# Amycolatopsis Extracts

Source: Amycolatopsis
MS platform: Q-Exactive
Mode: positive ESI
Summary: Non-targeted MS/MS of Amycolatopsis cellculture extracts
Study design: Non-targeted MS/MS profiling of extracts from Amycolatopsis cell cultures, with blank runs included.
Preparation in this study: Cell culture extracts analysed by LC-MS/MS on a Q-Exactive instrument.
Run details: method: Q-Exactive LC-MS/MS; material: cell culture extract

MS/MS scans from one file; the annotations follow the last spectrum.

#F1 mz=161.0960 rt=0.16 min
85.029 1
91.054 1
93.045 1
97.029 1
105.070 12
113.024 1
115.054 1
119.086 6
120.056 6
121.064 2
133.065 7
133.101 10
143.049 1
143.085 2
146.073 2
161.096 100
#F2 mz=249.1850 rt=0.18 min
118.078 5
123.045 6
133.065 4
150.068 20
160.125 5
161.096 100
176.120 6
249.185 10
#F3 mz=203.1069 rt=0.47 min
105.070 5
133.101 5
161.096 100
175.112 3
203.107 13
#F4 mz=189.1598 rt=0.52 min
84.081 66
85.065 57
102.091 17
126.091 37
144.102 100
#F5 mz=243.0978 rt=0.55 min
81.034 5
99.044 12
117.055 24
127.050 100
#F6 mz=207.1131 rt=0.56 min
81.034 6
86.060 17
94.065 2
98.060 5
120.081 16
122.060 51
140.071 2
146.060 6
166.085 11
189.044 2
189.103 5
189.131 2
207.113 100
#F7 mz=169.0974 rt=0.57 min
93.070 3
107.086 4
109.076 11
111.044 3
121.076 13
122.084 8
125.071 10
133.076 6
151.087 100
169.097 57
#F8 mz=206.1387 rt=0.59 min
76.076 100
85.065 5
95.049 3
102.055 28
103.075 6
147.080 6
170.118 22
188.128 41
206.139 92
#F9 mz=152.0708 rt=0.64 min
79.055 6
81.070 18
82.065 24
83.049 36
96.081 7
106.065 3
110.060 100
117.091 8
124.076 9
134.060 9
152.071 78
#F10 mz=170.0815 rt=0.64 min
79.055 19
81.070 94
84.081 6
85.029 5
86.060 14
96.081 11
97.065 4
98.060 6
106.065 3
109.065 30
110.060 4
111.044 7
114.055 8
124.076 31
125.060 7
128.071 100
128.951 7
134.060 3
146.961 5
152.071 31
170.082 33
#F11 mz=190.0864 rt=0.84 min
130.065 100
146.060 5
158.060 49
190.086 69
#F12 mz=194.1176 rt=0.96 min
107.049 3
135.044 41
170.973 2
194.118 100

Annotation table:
F1 (161.0960): Ion formula C11H13O+; adduct and structure open.
Peak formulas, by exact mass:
  161.096 = precursor
  146.073 = C10H10O+•
  143.085 = C11H11+
  133.101 = C10H13+
  133.065 = C9H9O+
  121.064 = C8H9O+
  119.086 = C9H11+
  115.054 = C9H7+
  105.070 = C8H9+
  91.054 = C7H7+
F2 (249.1850): Ion formula C16H25O2+; adduct and structure open. Confidence 0.96.
Peak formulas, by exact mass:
  249.185 = precursor
  161.096 = C11H13O+
  150.068 = C9H10O2+•
  133.065 = C9H9O+
  123.045 = C7H7O2+
F3 (203.1069): Ion formula C13H15O2+; adduct and structure open. Confidence 1.00.
Peak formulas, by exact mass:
  203.107 = precursor
  161.096 = C11H13O+
  133.101 = C10H13+
  105.070 = C8H9+
F4 (189.1598): Ion formula C9H21N2O2+; adduct and structure open. Confidence 0.98.
Structure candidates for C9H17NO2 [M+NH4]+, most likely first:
  N-(4-oxopentyl)butanamide, CCCC(=O)NCCCC(C)=O 45%
  other 55%
Peak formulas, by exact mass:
  144.102 = C7H14NO2+
  126.091 = C7H12NO+
  102.091 = C5H12NO+
  85.065 = C5H9O+
  84.081 = C5H10N+
F5 (243.0978): Thymidine, C10H14N2O5, [M+H]+, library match (level 2). SMILES Cc1cn(C2CC(O)C(CO)O2)c(=O)[nH]c1=O.
Peak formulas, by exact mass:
  127.050 = C5H7N2O2+ (*n1cc(C)c(=O)[nH]c1=O)
  117.055 = C5H9O3+ (*C1CC(O)C(CO)O1)
  99.044 = C5H7O2+
  81.034 = C5H5O+
F6 (207.1131): Ion formula C11H15N2O2+; adduct and structure open.
Peak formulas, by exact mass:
  207.113 = precursor
  189.103 = C11H13N2O+
  146.060 = C9H8NO+
  122.060 = C7H8NO+
  120.081 = C8H10N+
  98.060 = C5H8NO+
  86.060 = C4H8NO+
  81.034 = C5H5O+
F7 (169.0974): C8H13N2O2+; most likely C8H12N2O2 as [M+H]+. No structure assigned. Likely class: Diazines. Confidence 0.93.
Structure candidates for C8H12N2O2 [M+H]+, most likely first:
  2-[5-(2-hydroxyethyl)pyrazin-2-yl]ethanol, OCCc1cnc(CCO)cn1 24%
  2-[6-(2-hydroxyethyl)pyrazin-2-yl]ethanol, OCCc1cncc(CCO)n1 15%
  2-[3-(2-hydroxyethyl)pyrazin-2-yl]ethanol, OCCc1nccnc1CCO 4%
  other 57%
Peak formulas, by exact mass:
  169.097 = precursor
  151.087 = C8H11N2O+
  133.076 = C8H9N2+
  125.071 = C6H9N2O+
  121.076 = C7H9N2+
  109.076 = C6H9N2+
F8 (206.1387): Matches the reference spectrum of Dexpanthenol. Formula C9H19NO4, ion [M+H]+, structure OC(C(=O)NCCCO)C(C)(C)CO. (Lipids and lipid-like molecules > Fatty Acyls).
Peak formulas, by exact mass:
  206.139 = precursor
  188.128 = C9H18NO3+
  170.118 = C9H16NO2+
  103.075 = C5H11O2+ (*C(O)C(C)(C)CO)
  102.055 = C4H8NO2+ (*C(=O)NCCCO)
  95.049 = C6H7O+
  85.065 = C5H9O+
  76.076 = C3H10NO+
F9 (152.0708): Ion formula C8H10NO2+; adduct and structure open.
Peak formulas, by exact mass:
  152.071 = precursor
  134.060 = C8H8NO+
  124.076 = C7H10NO+
  110.060 = C6H8NO+
  96.081 = C6H10N+
  83.049 = C5H7O+
  82.065 = C5H8N+
  81.070 = C6H9+
  79.055 = C6H7+
F10 (170.0815): Ion formula C8H12NO3+; adduct and structure open.
Peak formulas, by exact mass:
  170.082 = precursor
  152.071 = C8H10NO2+
  128.071 = C6H10NO2+
  125.060 = C7H9O2+
  124.076 = C7H10NO+
  114.055 = C5H8NO2+
  111.044 = C6H7O2+
  109.065 = C7H9O+
  98.060 = C5H8NO+
  97.065 = C6H9O+
  96.081 = C6H10N+
  86.060 = C4H8NO+
  85.029 = C4H5O2+
  84.081 = C5H10N+
  81.070 = C6H9+
  79.055 = C6H7+
F11 (190.0864): C11H12NO2+; most likely C11H11NO2 as [M+H]+. No structure assigned. Confidence 0.92.
Peak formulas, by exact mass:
  190.086 = precursor
  158.060 = C10H8NO+
  146.060 = C9H8NO+
  130.065 = C9H8N+
F12 (194.1176): Ion formula C11H16NO2+; adduct and structure open. Confidence 0.99.
Peak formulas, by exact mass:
  194.118 = precursor
  135.044 = C8H7O2+
  107.049 = C7H7O+
